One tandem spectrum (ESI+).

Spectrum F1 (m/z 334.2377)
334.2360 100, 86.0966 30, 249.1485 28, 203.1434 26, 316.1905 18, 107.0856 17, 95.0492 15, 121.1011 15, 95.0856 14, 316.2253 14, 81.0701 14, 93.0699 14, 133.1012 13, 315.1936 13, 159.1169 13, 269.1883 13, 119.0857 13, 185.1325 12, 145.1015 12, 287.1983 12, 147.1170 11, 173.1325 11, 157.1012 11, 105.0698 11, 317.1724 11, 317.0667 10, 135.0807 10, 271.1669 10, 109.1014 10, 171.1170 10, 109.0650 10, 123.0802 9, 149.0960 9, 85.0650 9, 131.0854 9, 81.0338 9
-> The ion is C20H32NO3+. (p = 0.99). Retention 144 s.

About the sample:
Source given for the study: environmental samples
Instrument: Q Exactive
Preparation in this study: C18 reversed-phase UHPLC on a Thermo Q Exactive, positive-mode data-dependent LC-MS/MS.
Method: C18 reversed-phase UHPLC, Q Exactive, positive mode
Data set: EMP 500 Metabolomics
Keywords: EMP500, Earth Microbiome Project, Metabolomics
